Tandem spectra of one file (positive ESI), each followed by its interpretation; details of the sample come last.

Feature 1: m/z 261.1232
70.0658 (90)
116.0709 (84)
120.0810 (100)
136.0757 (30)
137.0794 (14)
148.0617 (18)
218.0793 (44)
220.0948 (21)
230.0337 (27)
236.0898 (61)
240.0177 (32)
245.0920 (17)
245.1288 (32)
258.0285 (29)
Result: Likely formula C14H16N2O3 ([M+H]+, ion C14H17N2O3+). Estimated probability 0.91. Observed at 483 s.
Peak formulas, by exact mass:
  70.0658 C4H8N+
  116.0709 C5H10NO2+
  120.0810 C8H10N+
  136.0757 C8H10NO+
  245.0920 C13H13N2O3+ (CH4 lost)
Possible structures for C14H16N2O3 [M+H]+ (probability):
  0.10 cyclo(tyrosyl-prolyl), O=C1NC(Cc2ccc(O)cc2)C(=O)N2CCCC12
  0.04 O=C1NC(Cc2ccccc2)C(=O)N2CCC(O)C12
  0.03 3S-hydroxylcyclo(S-Pro-S-Phe), O=C1NC(Cc2ccccc2)C(=O)N2C(O)CCC12
  0.83 something else

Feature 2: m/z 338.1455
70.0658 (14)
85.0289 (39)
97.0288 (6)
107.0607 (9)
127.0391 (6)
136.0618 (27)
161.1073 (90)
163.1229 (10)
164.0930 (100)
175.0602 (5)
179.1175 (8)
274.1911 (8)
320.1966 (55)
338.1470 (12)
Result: Likely formula C14H19N5O5 ([M+H]+, ion C14H20N5O5+). Estimated probability 0.95. Observed at 484 s.
Peak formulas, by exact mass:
  70.0658 C4H8N+
  85.0289 C4H5O2+
  97.0288 C5H5O2+
  107.0607 C6H7N2+
  127.0391 C6H7O3+
  136.0618 C5H6N5+
  161.1073 C10H13N2+
  163.1229 C10H15N2+
  175.0602 C7H11O5+
  179.1175 C10H15N2O+
  338.1470 precursor

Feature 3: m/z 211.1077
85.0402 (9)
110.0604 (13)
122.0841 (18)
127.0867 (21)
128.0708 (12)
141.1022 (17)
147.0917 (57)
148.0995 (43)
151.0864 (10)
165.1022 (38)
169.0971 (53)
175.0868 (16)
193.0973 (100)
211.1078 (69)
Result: Likely formula C10H14N2O3 ([M+H]+, ion C10H15N2O3+). Estimated probability 0.83. Observed at 484 s.
Peak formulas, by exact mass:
  85.0402 C3H5N2O+
  110.0604 C6H8NO+
  122.0841 C7H10N2+•
  127.0867 C6H11N2O+ (C4H4O2 lost)
  128.0708 C6H10NO2+ (C4H5NO lost)
  141.1022 C7H13N2O+ (C3H2O2 lost)
  147.0917 C9H11N2+ (CH2O2 + H2O lost)
  148.0995 C9H12N2+•
  151.0864 C8H11N2O+ (C2H4O2 lost)
  165.1022 C9H13N2O+ (CH2O2 lost)
  169.0971 C8H13N2O2+ (C2H2O lost)
  175.0868 C10H11N2O+ (2 H2O lost)
  193.0973 C10H13N2O2+ (H2O lost)
  211.1078 precursor

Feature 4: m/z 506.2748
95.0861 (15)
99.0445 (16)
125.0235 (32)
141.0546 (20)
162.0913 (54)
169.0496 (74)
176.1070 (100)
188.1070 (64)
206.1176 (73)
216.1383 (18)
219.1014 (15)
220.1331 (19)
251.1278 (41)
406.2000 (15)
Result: Likely formula C27H39NO8 ([M+H]+, ion C27H40NO8+). Estimated probability 0.96. Observed at 486 s.
Peak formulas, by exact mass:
  95.0861 C7H11+
  99.0445 C5H7O2+
  125.0235 C6H5O3+
  141.0546 C7H9O3+
  162.0913 C10H12NO+
  169.0496 C8H9O4+
  176.1070 C11H14NO+
  188.1070 C12H14NO+
  206.1176 C12H16NO2+
  216.1383 C14H18NO+
  219.1014 C13H15O3+
  220.1331 C13H18NO2+
  251.1278 C14H19O4+
  406.2000 C22H30O7+•

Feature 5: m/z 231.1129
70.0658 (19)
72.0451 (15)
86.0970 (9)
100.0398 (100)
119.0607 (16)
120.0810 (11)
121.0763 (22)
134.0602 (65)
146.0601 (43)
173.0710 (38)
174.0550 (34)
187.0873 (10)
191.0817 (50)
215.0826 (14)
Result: Ion formula probably C13H15N2O2+. Estimated probability 0.79. Observed at 487 s.
Peak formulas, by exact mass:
  70.0658 C4H8N+
  72.0451 C3H6NO+
  100.0398 C4H6NO2+
  119.0607 C7H7N2+
  120.0810 C8H10N+
  121.0763 C7H9N2+
  134.0602 C8H8NO+ (C5H7NO lost)
  146.0601 C9H8NO+ (C4H7NO lost)
  173.0710 C10H9N2O+ (C3H6O lost)
  174.0550 C10H8NO2+ (C3H7N lost)
  187.0873 C11H11N2O+ (C2H4O lost)
  191.0817 C10H11N2O2+ (C3H4 lost)
  215.0826 C12H11N2O2+ (CH4 lost)

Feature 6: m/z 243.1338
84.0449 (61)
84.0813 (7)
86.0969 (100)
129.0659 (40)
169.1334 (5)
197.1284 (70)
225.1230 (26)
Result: Likely formula C11H18N2O4 ([M+H]+, ion C11H19N2O4+). Likely class: Carboxylic acids and derivatives. Estimated probability 0.84. Observed at 487 s.
Peak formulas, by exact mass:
  84.0449 C4H6NO+
  84.0813 C5H10N+
  86.0969 C5H12N+
  129.0659 C5H9N2O2+
  169.1334 C9H17N2O+ (C2H2O3 lost)
  197.1284 C10H17N2O2+ (CH2O2 lost)
  225.1230 C11H17N2O3+ (H2O lost)
Possible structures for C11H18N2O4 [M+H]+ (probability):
  0.04 3-(5-butan-2-yl-3,6-dioxopiperazin-2-yl)propanoic acid, CCC(C)C1NC(=O)C(CCC(=O)O)NC1=O
  0.04 PyroglutamylIsoleucine, CCC(C)C(NC(=O)C1CCC(=O)N1)C(=O)O
  0.04 Pyroglutamylleucine, CC(C)CC(NC(=O)C1CCC(=O)N1)C(=O)O
  0.88 something else

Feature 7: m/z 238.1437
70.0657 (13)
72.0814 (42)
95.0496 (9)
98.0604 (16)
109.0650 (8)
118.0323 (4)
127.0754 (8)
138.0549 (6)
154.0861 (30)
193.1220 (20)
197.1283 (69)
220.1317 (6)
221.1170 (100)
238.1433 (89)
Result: Composition C13H20NO3+; not identified further. Estimated probability 0.90. Observed at 491 s.
Peak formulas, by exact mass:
  70.0657 C4H8N+
  72.0814 C4H10N+
  95.0496 C6H7O+
  98.0604 C5H8NO+
  109.0650 C7H9O+
  127.0754 C7H11O2+
  138.0549 C7H8NO2+
  154.0861 C8H12NO2+ (C5H8O lost)
  193.1220 C12H17O2+ (CH3NO lost)
  221.1170 C13H17O3+ (NH3 lost)
  238.1433 precursor

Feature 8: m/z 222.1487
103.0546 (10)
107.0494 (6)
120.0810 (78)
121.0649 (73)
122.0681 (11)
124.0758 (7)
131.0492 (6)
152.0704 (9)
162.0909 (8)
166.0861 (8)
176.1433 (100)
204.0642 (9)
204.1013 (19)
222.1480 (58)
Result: Composition C13H20NO2+; not identified further. Estimated probability 1.00. Observed at 494 s.
Peak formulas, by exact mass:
  103.0546 C8H7+
  107.0494 C7H7O+
  120.0810 C8H10N+
  121.0649 C8H9O+
  124.0758 C7H10NO+ (C6H10O lost)
  152.0704 C8H10NO2+ (C5H10 lost)
  162.0909 C10H12NO+ (C3H8O lost)
  166.0861 C9H12NO2+ (C4H8 lost)
  176.1433 C12H18N+ (CH2O2 lost)
  222.1480 precursor

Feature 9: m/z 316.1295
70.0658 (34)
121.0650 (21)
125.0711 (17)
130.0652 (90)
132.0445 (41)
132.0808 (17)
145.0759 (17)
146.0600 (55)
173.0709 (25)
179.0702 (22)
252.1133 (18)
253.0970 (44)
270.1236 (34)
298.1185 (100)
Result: Likely formula C16H17N3O4 ([M+H]+, ion C16H18N3O4+). Estimated probability 0.94. Observed at 496 s.
Peak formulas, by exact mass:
  70.0658 C4H8N+
  121.0650 C8H9O+
  125.0711 C6H9N2O+
  130.0652 C9H8N+
  132.0445 C8H6NO+
  132.0808 C9H10N+
  145.0759 C9H9N2+
  146.0600 C9H8NO+
  173.0709 C10H9N2O+
  179.0702 C10H11O3+
  252.1133 C15H14N3O+ (CH2O2 + H2O lost)
  253.0970 C15H13N2O2+ (CH5NO2 lost)
  270.1236 C15H16N3O2+ (CH2O2 lost)
  298.1185 C16H16N3O3+ (H2O lost)
Possible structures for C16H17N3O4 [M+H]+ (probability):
  0.34 Asperochramide D, O=C1NC(CC2(O)C(=O)Nc3ccccc32)C(=O)N2CCCC12
  0.03 O=C1C2CC3(O)c4cccc(O)c4NC3N2C(=O)C2CCCN12 (in silico)
  0.63 something else

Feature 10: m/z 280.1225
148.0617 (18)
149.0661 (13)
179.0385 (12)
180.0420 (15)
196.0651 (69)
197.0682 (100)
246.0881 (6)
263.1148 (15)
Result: No confident match or formula. Observed at 499 s.

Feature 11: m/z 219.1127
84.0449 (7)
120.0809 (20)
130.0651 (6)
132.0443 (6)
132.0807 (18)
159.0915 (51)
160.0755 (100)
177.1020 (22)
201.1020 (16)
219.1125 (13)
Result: Likely formula C12H14N2O2 ([M+H]+, ion C12H15N2O2+). Estimated probability 0.98. Observed at 499 s.
Peak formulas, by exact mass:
  84.0449 C4H6NO+
  120.0809 C8H10N+ (C4H5NO2 lost)
  130.0651 C9H8N+ (C3H7NO2 lost)
  132.0443 C8H6NO+ (C4H9NO lost)
  132.0807 C9H10N+ (C3H5NO2 lost)
  159.0915 C10H11N2+ (C2H4O2 lost)
  160.0755 C10H10NO+ (C2H5NO lost)
  177.1020 C10H13N2O+ (C2H2O lost)
  201.1020 C12H13N2O+ (H2O lost)
  219.1125 precursor
Possible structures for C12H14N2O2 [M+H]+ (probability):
  0.11 N-Acetylserotonin, CC(=O)NCCc1c[nH]c2ccc(O)cc12
  0.03 3a-acetoxyl-1,2,3,3a,8,8a-hexahydropyrrolo-[2,3-b]indol, CC(=O)OC12CCNC1Nc1ccccc12
  0.86 something else

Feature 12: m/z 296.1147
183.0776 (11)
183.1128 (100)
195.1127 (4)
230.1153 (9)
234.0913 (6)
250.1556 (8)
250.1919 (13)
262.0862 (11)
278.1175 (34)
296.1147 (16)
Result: No annotation. Observed at 502 s.

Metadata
Sample origin: Streptomyces sp. 11-1-2
Instrument: Q Exactive
Material: agar culture ethyl acetate extract
Time: 14 days
Strain: 11-1-2
Medium: modified maltose-yeast extract-malt extract agar
Genotype: wild type
Project: Metabolomics of plant pathogen Streptomyces sp. 11-1-2
